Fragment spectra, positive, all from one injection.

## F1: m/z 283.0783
193.0827|2.8% <C9H14NaO3+ (C2H2O4 lost)>
195.0617|2.4% <C8H12NaO4+ (C3H4O3 lost)>
221.0775|3.9% <C10H14NaO4+ (CH2O3 lost)>
223.0585|1.5% <C11H11O5+ (H5NaO2 lost)>
225.0357|1.5% <C8H10NaO6+ (C3H6O lost)>
237.0736|3.0% <C10H14NaO5+ (CH2O2 lost)>
239.0877|3.1% <C10H16NaO5+ (CO2 lost)>
265.0673|12.4% <C11H14NaO6+ (H2O lost)>
265.1061|1.4%
283.0781|100.0% <C11H16NaO7+ (precursor)>
Best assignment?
C11H16NaO7+; most likely C11H16O7 as [M+Na]+. No structure assigned. Observed at 1.7 min.

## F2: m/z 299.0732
142.9377|3.6%
169.0473|3.2% <C6H10NaO4+>
209.0781|2.6% <C9H14NaO4+ (C2H2O4 lost)>
219.0597|2.3%
221.0326|2.2%
237.0727|4.6% <C10H14NaO5+ (CH2O3 lost)>
253.0676|3.9% <C10H14NaO6+ (CH2O2 lost)>
281.0626|14.9% <C11H14NaO7+ (H2O lost)>
281.0984|5.9%
299.0732|100.0% <C11H16NaO8+ (precursor)>
Best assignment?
Ion formula C11H16NaO8+; adduct and structure open. Observed at 1.8 min.

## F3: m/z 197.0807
86.0596|7.6%
109.0648|9.3% <C7H9O+ (C3H4O3 lost)>
125.0592|15.0% <C7H9O2+ (C3H4O2 lost)>
135.1162|9.8%
137.0591|13.4% <C8H9O2+ (C2H4O2 lost)>
151.0385|23.8% <C8H7O3+ (C2H6O lost)>
151.0750|28.3% <C9H11O2+ (CH2O2 lost)>
179.0696|44.2% <C10H11O3+ (H2O lost)>
179.1059|24.3%
197.0805|100.0% <C10H13O4+ (precursor)>
What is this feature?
C10H13O4+; most likely C10H12O4 as [M+H]+. No structure assigned. Observed at 1.8 min.
Possible structures for C10H12O4 [M+H]+ (probability): beta-Hydroxypropiovanillone, COc1cc(C(=O)CCO)ccc1O: 0.09; 2,4'-dihydroxy-3'-methoxypropiophenone, COc1cc(C(=O)C(C)O)ccc1O: 0.04; none of these: 0.87

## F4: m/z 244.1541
102.0545|3.2% <C4H8NO2+>
116.0702|3.1% <C5H10NO2+>
144.0654|12.4% <C6H10NO3+>
162.0757|21.4% <C6H12NO4+ (C6H10 lost)>
184.1339|4.7%
185.0802|2.2% <C9H13O4+ (C3H9N lost)>
198.1115|2.3% <C10H16NO3+ (C2H6O lost)>
226.1067|2.6%
226.1426|2.9% <C12H20NO3+ (H2O lost)>
244.1534|100.0% <C12H22NO4+ (precursor)>
What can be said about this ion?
Ion formula C12H22NO4+; adduct and structure open. Class: Carboxylic acids and derivatives. Observed at 2.1 min.

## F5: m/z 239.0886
89.0593|2.0% <C4H9O2+>
175.0752|1.7%
177.0882|4.4% <C9H14NaO2+ (CH2O3 lost)>
179.0689|2.2% <C10H11O3+ (H5NaO2 lost)>
181.0466|1.5% <C7H10NaO4+ (C3H6O lost)>
193.0849|4.7%
195.0627|3.6% <C8H12NaO4+ (C2H4O lost)>
207.0625|1.6% <C9H12NaO4+ (CH4O lost)>
221.0783|11.5% <C10H14NaO4+ (H2O lost)>
239.0885|100.0% <C10H16NaO5+ (precursor)>
Annotation?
C10H16NaO5+; most likely C10H16O5 as [M+Na]+. No structure assigned. Observed at 2.3 min.

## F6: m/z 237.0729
163.0751|2.2% <C10H11O2+ (H3NaO3 lost)>
177.0546|2.2% <C10H9O3+ (H5NaO2 lost)>
191.0694|3.9%
193.0831|20.7% <C9H14NaO3+ (CO2 lost)>
201.0176|4.2%
209.0793|2.2%
219.0303|2.2%
219.0633|5.6%
219.0982|2.1%
237.0730|100.0% <C10H14NaO5+ (precursor)>
What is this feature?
C10H14NaO5+; most likely C10H14O5 as [M+Na]+. No structure assigned. Observed at 2.4 min.

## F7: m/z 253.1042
89.0591|3.7% <C4H9O2+>
103.0748|5.3% <C5H11O2+>
189.0904|3.5%
191.1037|3.2% <C10H16NaO2+ (CH2O3 lost)>
193.0853|3.8% <C11H13O3+ (H5NaO2 lost)>
195.0624|6.9% <C8H12NaO4+ (C3H6O lost)>
207.1004|5.0%
209.0777|3.7% <C9H14NaO4+ (C2H4O lost)>
235.0940|13.7% <C11H16NaO4+ (H2O lost)>
253.1040|100.0% <C11H18NaO5+ (precursor)>
Identity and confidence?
C11H18NaO5+; most likely C11H18O5 as [M+Na]+. No structure assigned. Observed at 3.0 min.

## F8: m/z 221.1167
135.0799|2.7% <C9H11O+ (C4H6O2 lost)>
151.0749|3.8% <C9H11O2+ (C4H6O lost)>
161.0956|10.2% <C11H13O+ (C2H4O2 lost)>
163.0748|36.2% <C10H11O2+ (C3H6O lost)>
175.1112|8.9% <C12H15O+ (CH2O2 lost)>
179.1060|25.6% <C11H15O2+ (C2H2O lost)>
193.1215|6.7% <C12H17O2+ (CO lost)>
203.0700|2.6%
203.1060|16.1% <C13H15O2+ (H2O lost)>
221.1163|100.0% <C13H17O3+ (precursor)>
What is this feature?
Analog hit: Gamma-CEHC | Cc1c(O)cc2c(c1C)OC(C)(CCC(=O)O)CC2 | [M+H-H2O]+ | delta -26.0157 | -C2H2. Ion formula C13H17O3+. Treat the relationship as a lead only. Observed at 3.9 min.

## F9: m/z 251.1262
135.0436|3.0% <C8H7O2+>
187.1110|2.6% <C13H15O+ (CH2O2 + H2O lost)>
191.1060|5.8% <C12H15O2+ (C2H4O2 lost)>
205.1217|8.3% <C13H17O2+ (CH2O2 lost)>
209.1162|3.1% <C12H17O3+ (C2H2O lost)>
215.1060|3.3% <C14H15O2+ (2 H2O lost)>
223.1316|2.7% <C13H19O3+ (CO lost)>
233.1165|13.6% <C14H17O3+ (H2O lost)>
233.1518|4.6%
251.1252|100.0% <C14H19O4+ (precursor)>
What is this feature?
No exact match. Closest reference: Terrecyclic Acid, C=C1C(=O)CC2C3CCC(C(=O)O)C12CC3(C)C ([M+H]+ 249.1485), shifted by +1.9793 (+O -CH2). That gives C14H18O4 ([M+H]+). The link is tentative. Observed at 4.6 min.

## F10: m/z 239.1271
121.1007|9.4% <C9H13+>
147.1164|7.6% <C11H15+ (C2H4O4 lost)>
175.1111|18.2% <C12H15O+ (CH2O2 + H2O lost)>
179.1060|17.7% <C11H15O2+ (C2H4O2 lost)>
193.1217|37.0% <C12H17O2+ (CH2O2 lost)>
203.1060|18.5% <C13H15O2+ (2 H2O lost)>
211.1320|7.8% <C12H19O3+ (CO lost)>
221.1164|40.1% <C13H17O3+ (H2O lost)>
221.1521|10.5%
239.1251|100.0% <C13H19O4+ (precursor)>
Which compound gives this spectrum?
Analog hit: artemisinin | CC1CCC2C(C)C(=O)OC3OC4(C)CCC1C32OO4 | [M+H-H2O]+ | delta -26.0157 | -C2H2. Ion formula C13H19O4+. The scaffold is a hypothesis. Observed at 4.7 min.

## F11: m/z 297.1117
121.0281|5.9% <C7H5O2+>
121.0645|4.5% <C8H9O+>
159.0802|20.1% <C11H11O+>
175.0751|17.2% <C11H11O2+>
203.0699|58.7% <C12H11O3+ (C6H6O lost)>
251.1063|100.0% <C17H15O2+ (CH2O2 lost)>
253.1218|9.3% <C17H17O2+ (CO2 lost)>
261.1482|5.1%
269.1168|26.1% <C17H17O3+ (CO lost)>
279.1591|7.0%
Annotation?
Ion formula C18H17O4+; adduct and structure open. Observed at 5.7 min.

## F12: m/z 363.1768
247.1309|0.8%
301.1766|1.1% <C17H26NaO3+ (CH2O3 lost)>
303.1198|0.8% <C15H20NaO5+ (C3H8O lost)>
303.1563|1.2% <C16H24NaO4+ (C2H4O2 lost)>
317.1719|1.3% <C17H26NaO4+ (CH2O2 lost)>
319.1500|0.8% <C16H24NaO5+ (C2H4O lost)>
319.1860|1.3% <C17H28NaO4+ (CO2 lost)>
345.1664|2.8% <C18H26NaO5+ (H2O lost)>
345.2034|1.0%
363.1772|100.0% <C18H28NaO6+ (precursor)>
Best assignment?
C18H28NaO6+; most likely C18H28O6 as [M+Na]+. No structure assigned. Observed at 5.9 min.

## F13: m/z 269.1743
99.0438|26.7% <C5H7O2+>
173.1322|68.7% <C13H17+ (C2H8O4 lost)>
191.1064|38.1% <C12H15O2+ (C3H10O2 lost)>
209.1158|34.4% <C12H17O3+ (C3H8O lost)>
215.1432|31.7% <C15H19O+ (3 H2O lost)>
233.1167|28.3%
233.1526|100.0% <C15H21O2+ (2 H2O lost)>
251.1207|35.8%
251.1427|30.4%
251.1630|37.1% <C15H23O3+ (H2O lost)>
Best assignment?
C15H25O4+; most likely C15H24O4 as [M+H]+. No structure assigned. Observed at 5.9 min.

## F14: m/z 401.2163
83.0852|39.4% <C6H11+>
97.1007|34.6% <C7H13+>
111.0800|55.2% <C7H11O+>
125.0956|89.5% <C8H13O+>
129.0905|23.1% <C7H13O2+>
157.0851|34.4% <C8H13O3+>
175.0959|100.0% <C8H15O4+>
189.1115|83.6% <C9H17O4+>
213.1115|26.5% <C11H17O4+>
227.1266|22.6% <C12H19O4+>
Identity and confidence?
Ion formula C20H33O8+; adduct and structure open. Observed at 6.4 min.

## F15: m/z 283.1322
107.0487|27.7% <C7H7O+>
121.0644|68.8% <C8H9O+>
135.0801|17.1% <C9H11O+>
189.0911|17.6% <C12H13O2+ (C6H6O lost)>
219.1370|12.4%
247.1326|12.1%
247.1693|15.0%
265.1367|11.8%
265.1797|16.2%
283.1310|100.0% <C18H19O3+ (precursor)>
Best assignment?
Ion formula C18H19O3+; adduct and structure open. Observed at 6.6 min.

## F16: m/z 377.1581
123.0438|45.4% <C7H7O2+>
177.0901|17.7% <C11H13O2+>
207.1007|28.3% <C12H15O3+>
299.1281|17.3%
317.1377|60.0% <C18H21O5+ (C2H4O2 lost)>
333.2030|18.4%
335.1482|56.4% <C18H23O6+ (C2H2O lost)>
359.1476|41.5% <C20H23O6+ (H2O lost)>
359.1830|25.0%
377.1555|100.0% <C20H25O7+ (precursor)>
Identity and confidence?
Ion formula C20H25O7+; adduct and structure open. Observed at 6.8 min.

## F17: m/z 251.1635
95.0850|7.0% <C7H11+>
109.1006|6.9% <C8H13+>
147.1165|8.8% <C11H15+>
187.1476|8.2% <C14H19+ (CH2O2 + H2O lost)>
191.1425|8.3% <C13H19O+ (C2H4O2 lost)>
205.1581|23.3% <C14H21O+ (CH2O2 lost)>
215.1426|9.4% <C15H19O+ (2 H2O lost)>
233.1180|8.4%
233.1529|39.2% <C15H21O2+ (H2O lost)>
251.1624|100.0% <C15H23O3+ (precursor)>
What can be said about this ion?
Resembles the [M+H]+ spectrum of a known compound (CC(C(=O)O)=C1CCC2(C)CCC(=O)C(C)C2C1=O, m/z 265.1434); the precursor differs by +H2 -O. Formula C15H22O3, [M+H]+. The link is tentative. Observed at 7.0 min.

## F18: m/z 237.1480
159.1166|7.6% <C12H15+ (C2H6O3 lost)>
173.1320|7.6% <C13H17+ (CH2O2 + H2O lost)>
177.0902|7.5% <C11H13O2+ (C3H8O lost)>
177.1270|11.7% <C12H17O+ (C2H4O2 lost)>
179.1061|6.8%
191.1425|13.1% <C13H19O+ (CH2O2 lost)>
219.1012|7.6%
219.1373|31.3% <C14H19O2+ (H2O lost)>
219.1741|7.5%
237.1459|100.0% <C14H21O3+ (precursor)>
What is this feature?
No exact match. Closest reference: Terrecyclic Acid, C=C1C(=O)CC2C3CCC(C(=O)O)C12CC3(C)C ([M+H]+ 249.1485), shifted by -12.0000 (-C). Likely C14H20O3, observed as [M+H]+. The formula is firmer than the structure. Observed at 7.1 min.

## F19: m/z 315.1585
83.0488|3.0%
187.0751|100.0% <C12H11O2+>
199.0750|7.4% <C13H11O2+>
213.0909|5.0% <C14H13O2+>
227.1429|5.7% <C16H19O+ (C3H4O3 lost)>
269.1533|19.6% <C18H21O2+ (CH2O2 lost)>
269.1898|2.9%
273.1491|3.6%
297.1856|3.1%
315.1593|66.8% <C19H23O4+ (precursor)>
Which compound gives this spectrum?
Ion formula C19H23O4+; adduct and structure open. Class: Prenol lipids. Observed at 7.2 min.

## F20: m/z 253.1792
85.0643|9.5% <C5H9O+>
123.0800|10.3% <C8H11O+>
133.1007|9.3% <C10H13+>
137.0957|39.1% <C9H13O+>
151.1113|8.5% <C10H15O+>
189.1634|10.0%
207.1737|9.3% <C14H23O+ (CH2O2 lost)>
217.1580|8.8% <C15H21O+ (2 H2O lost)>
235.1686|46.4% <C15H23O2+ (H2O lost)>
253.1777|100.0% <C15H25O3+ (precursor)>
Which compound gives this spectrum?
Level 3: related to the [M+H-H2O]+ ion of 5-hydroxyculmorin, CC1(C)C(O)CCC2(C)C3C(O)CC2(C)C(O)C31, with +O (+15.9949 Da). That gives C15H25O3+. Probably an extra oxygen (hydroxylated or oxidized form); the site is not known. The scaffold is a hypothesis. Observed at 7.5 min.

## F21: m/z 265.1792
137.0978|7.1%
151.0770|8.0%
205.1213|6.5% <C13H17O2+ (C3H8O lost)>
205.1580|9.1% <C14H21O+ (C2H4O2 lost)>
219.1376|7.9% <C14H19O2+ (C2H6O lost)>
219.1736|12.4% <C15H23O+ (CH2O2 lost)>
229.1582|11.3% <C16H21O+ (2 H2O lost)>
247.1324|12.2%
247.1684|46.6% <C16H23O2+ (H2O lost)>
265.1781|100.0% <C16H25O3+ (precursor)>
Identity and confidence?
Ion formula C16H25O3+; adduct and structure open. Observed at 7.5 min.
Possible structures for C16H24O3 [M+H]+ (probability): dinor-OPDA, CCC=CCC1C(=O)C=CC1CCCCCC(=O)O: 0.07; none of these: 0.93

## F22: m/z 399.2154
97.1007|24.4% <C7H13+>
109.1006|72.9% <C8H13+>
125.0956|61.1% <C8H13O+>
155.1059|14.0% <C9H15O2+>
171.1013|16.6% <C9H15O3+>
173.1166|27.8% <C9H17O3+>
185.0954|100.0% <C13H13O+>
189.1115|65.2% <C9H17O4+>
227.1270|17.5% <C12H19O4+>
281.1887|17.1% <C20H25O+>
Annotation?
Ion formula C24H31O5+; adduct and structure open. Observed at 7.6 min.

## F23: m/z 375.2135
121.1002|0.9% <C9H13+>
233.1141|0.9% <C12H18NaO3+>
315.1572|0.9%
315.1924|1.2% <C18H28NaO3+ (C2H4O2 lost)>
329.2094|1.0%
339.1926|0.9%
339.2291|1.0%
357.2023|2.3% <C20H30NaO4+ (H2O lost)>
357.2402|1.8%
375.2131|100.0% <C20H32NaO5+ (precursor)>
Annotation?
C20H32NaO5+; most likely C20H32O5 as [M+Na]+. No structure assigned. Observed at 8.0 min.
Possible structures for C20H32O5 [M+Na]+ (probability): Neorustmicin D, CCC1OC(=O)C(C)C(O)C(=O)CC(C)=CC(C)C(O)C(C)=CC1C: 0.07; Thromboxane A2, CCCCCC(O)C=CC1OC2CC(O2)C1CC=CCCCC(=O)O: 0.06; none of these: 0.87

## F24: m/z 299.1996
95.0852|1.9% <C7H11+>
100.0752|5.8%
109.1008|1.7% <C8H13+>
145.1009|10.8% <C11H13+>
147.1165|1.8% <C11H15+>
253.1955|2.7%
271.0576|1.6%
281.1530|2.1%
281.1898|2.3% <C20H25O+ (H2O lost)>
299.1997|100.0% <C20H27O2+ (precursor)>
Best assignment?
Ion formula C20H27O2+; adduct and structure open. Observed at 8.2 min.
Possible structures for C20H28O3 [M+H-H2O]+ (probability): hydroxyretinoate, CC(C=CC1=C(C)C(O)CCC1(C)C)=CC=CC(C)=CC(=O)O: 0.17; 5,6-epoxyretinoate, CC(C=CC12OC1(C)CCCC2(C)C)=CC=CC(C)=CC(=O)O: 0.06; CC(C)(O)c1ccc2c(c1)CCC1C(C)(C(=O)O)CCCC21C: 0.05; none of these: 0.72

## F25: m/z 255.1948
95.0852|15.4% <C7H11+>
109.1010|18.6% <C8H13+>
121.1008|18.8% <C9H13+>
163.1115|13.7%
191.1793|23.8% <C14H23+ (CH2O2 + H2O lost)>
201.1635|28.7% <C15H21+ (3 H2O lost)>
219.1738|23.3% <C15H23O+ (2 H2O lost)>
227.1270|15.2%
237.1310|13.9%
237.1842|100.0% <C15H25O2+ (H2O lost)>
What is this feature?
Ion formula C15H27O3+; adduct and structure open. Observed at 8.2 min.

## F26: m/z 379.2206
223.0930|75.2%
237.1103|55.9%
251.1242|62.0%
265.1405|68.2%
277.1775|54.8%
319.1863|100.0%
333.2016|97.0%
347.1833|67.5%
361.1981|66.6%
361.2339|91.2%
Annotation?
Not annotated. Observed at 8.3 min.

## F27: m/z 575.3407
97.1006|13.7% <C7H13+>
125.0957|48.5% <C8H13O+>
171.1012|27.1% <C9H15O3+>
189.1117|100.0% <C9H17O4+>
227.1271|84.9% <C12H19O4+>
245.1376|30.0% <C12H21O5+>
369.2264|44.5% <C20H33O6+>
387.2370|49.0% <C20H35O7+>
397.2218|13.6% <C21H33O7+>
415.2321|21.6% <C21H35O8+>
What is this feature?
C29H51O11+; most likely C29H50O11 as [M+H]+. No structure assigned. Observed at 8.4 min.

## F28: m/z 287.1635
145.1007|2.2% <C11H13+>
159.0802|87.8% <C11H11O+>
171.0801|6.2% <C12H11O+>
185.0957|6.1% <C13H13O+>
223.1475|3.4% <C17H19+ (CH2O2 + H2O lost)>
241.1583|19.3% <C17H21O+ (CH2O2 lost)>
259.1691|2.5%
269.1529|6.1%
269.1895|2.9%
287.1640|100.0% <C18H23O3+ (precursor)>
What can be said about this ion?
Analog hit: 1,4a-dimethyl-9-oxo-7-propan-2-yl-3,4,10,10a-tetrahydro-2H-phenanthrene-1-carboxylic acid | CC(C)c1ccc2c(c1)C(=O)CC1C(C)(C(=O)O)CCCC21C | [M+H]+ | delta -28.0313 | -C2H4. Ion C18H23O3+, neutral C18H22O3. The scaffold is a hypothesis. Observed at 8.4 min.

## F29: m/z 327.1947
95.0850|42.8% <C7H11+>
109.1008|100.0% <C8H13+>
159.0803|48.6% <C11H11O+>
165.0539|37.6% <C9H9O3+>
185.0954|98.2% <C13H13O+>
267.1737|74.9% <C19H23O+ (C2H4O2 lost)>
291.1968|27.6%
309.1497|32.5%
309.1852|49.1%
309.2220|29.8%
Identity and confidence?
Ion formula C21H27O3+; adduct and structure open. Observed at 8.4 min.

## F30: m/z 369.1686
95.0851|10.7% <C7H11+>
109.1010|9.4% <C8H13+>
125.0961|3.2% <C8H13O+>
137.0960|3.3% <C9H13O+>
151.1118|2.9% <C10H15O+>
215.1269|3.7% <C11H19O4+>
295.2265|4.7%
306.1759|4.5%
327.1582|4.8% <C20H23O4+ (C2H2O lost)>
369.1677|100.0% <C22H25O5+ (precursor)>
What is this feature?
Ion formula probably C22H25O5+. Observed at 8.5 min.

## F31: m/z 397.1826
119.0852|1.0% <C9H11+>
267.1195|2.2% <C12H20NaO5+>
271.0790|1.0% <C10H16NaO7+>
281.0989|10.8% <C12H18NaO6+>
281.1350|1.1% <C13H22NaO5+>
295.1143|4.9% <C13H20NaO6+>
327.1408|15.0% <C14H24NaO7+ (C4H6O lost)>
341.1199|10.1% <C14H22NaO8+ (C4H8 lost)>
379.3131|5.8%
397.1816|100.0% <C18H30NaO8+ (precursor)>
What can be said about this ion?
C18H30NaO8+; most likely C18H30O8 as [M+Na]+. No structure assigned. Class: Carboxylic acids and derivatives. Observed at 8.6 min.

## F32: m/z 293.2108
95.0852|7.6% <C7H11+>
109.1010|7.8% <C8H13+>
135.1167|6.8% <C10H15+>
137.0959|8.9% <C9H13O+>
151.1116|7.6% <C10H15O+>
247.2054|9.6% <C17H27O+ (CH2O2 lost)>
257.1898|8.0% <C18H25O+ (2 H2O lost)>
275.1640|6.6%
275.1999|39.7% <C18H27O2+ (H2O lost)>
293.2103|100.0% <C18H29O3+ (precursor)>
Which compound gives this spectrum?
Ion formula C18H29O3+; adduct and structure open. Observed at 8.6 min.

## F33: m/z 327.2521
81.0694|53.7% <C6H9+>
83.0851|51.1% <C6H11+>
95.0851|95.1% <C7H11+>
97.1007|47.1% <C7H13+>
109.1008|89.8% <C8H13+>
123.1165|49.6% <C9H15+>
135.1165|45.7% <C10H15+>
207.2101|47.1% <C15H27+>
271.2263|100.0% <C16H31O3+ (C3H4O lost)>
327.2537|52.9% <C19H35O4+ (precursor)>
Annotation?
Ion formula C19H35O4+; adduct and structure open. Observed at 8.9 min.

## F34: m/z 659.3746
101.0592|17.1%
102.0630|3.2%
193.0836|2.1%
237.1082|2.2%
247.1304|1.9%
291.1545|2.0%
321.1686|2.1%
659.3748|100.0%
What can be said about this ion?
No annotation. Observed at 9.3 min.

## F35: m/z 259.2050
133.1002|2.9% <C10H13+>
147.0802|2.9% <C10H11O+>
147.1163|3.0% <C11H15+>
161.1312|3.1% <C12H17+ (C6H10O lost)>
175.1483|3.1% <C13H19+ (C5H8O lost)>
203.1425|12.0% <C14H19O+ (C4H8 lost)>
241.1232|3.0%
241.1574|3.8%
241.1932|3.7%
259.2050|100.0% <C18H27O+ (precursor)>
Which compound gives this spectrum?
Ion formula C18H27O+; adduct and structure open. Observed at 10.2 min.

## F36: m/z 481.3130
81.0700|1.5%
95.0852|2.5%
109.1012|2.4%
239.1390|8.0%
298.2002|3.8%
361.2705|2.0%
365.2653|11.3% <C20H38NaO4+>
411.2860|1.9%
421.2915|76.1% <C23H42NaO5+ (C2H4O2 lost)>
481.3137|100.0% <C25H46NaO7+ (precursor)>
Annotation?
C25H46NaO7+; most likely C25H46O7 as [M+Na]+. No structure assigned. Class: Fatty Acyls. Observed at 10.5 min.
Possible structures for C25H46O7 [M+Na]+ (probability): CCCCCCCCCCCCCCCC(CC(=O)OC(CO)COC(C)=O)OC(C)=O: 0.10; none of these: 0.90

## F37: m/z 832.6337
85.1006|16.6% <C6H13+>
87.0435|15.5% <C4H7O2+>
89.0592|100.0% <C4H9O2+>
97.1007|7.1% <C7H13+>
107.0701|5.8% <C4H11O3+>
111.1168|4.4% <C8H15+>
117.0902|14.7% <C6H13O2+>
130.0863|5.7%
133.0854|70.6% <C6H13O3+>
177.1117|16.5% <C8H17O4+>
Which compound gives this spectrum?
C42H90NO14+; most likely C42H86O14 as [M+NH4]+. No structure assigned. Class: Organooxygen compounds. Observed at 11.0 min.
Possible structures for C42H86O14 [M+NH4]+ (probability): CCCCCCCCCCCCCCCCOCCOCCOCCOCCOCCOCCOCCOCCOCCOCCOCCOCCOCCO: 0.30; none of these: 0.70

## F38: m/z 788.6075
57.0703|11.7% <C4H9+>
69.0697|9.8% <C5H9+>
71.0852|19.3% <C5H11+>
85.1006|23.9% <C6H13+>
87.0438|9.8% <C4H7O2+>
89.0592|100.0% <C4H9O2+>
117.0903|16.1% <C6H13O2+>
133.0855|66.9% <C6H13O3+>
177.1118|19.0% <C8H17O4+>
313.2357|11.5% <C18H33O4+>
What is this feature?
C40H86NO13+; most likely C40H82O13 as [M+NH4]+. No structure assigned. Class: Organooxygen compounds. Observed at 11.1 min.
Possible structures for C40H82O13 [M+NH4]+ (probability): CCCCCCCCCCCCCCCCOCCOCCOCCOCCOCCOCCOCCOCCOCCOCCOCCOCCO: 0.30; none of these: 0.70

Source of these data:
Source given for the study: environmental samples
Acquired on: LTQ Orbitrap Elite
Material: sea spray aerosol on filter
Study: IB2020 Ocean-Air transport Non-targted MS/MS pos/neg mode (Full Dataset)
Keywords: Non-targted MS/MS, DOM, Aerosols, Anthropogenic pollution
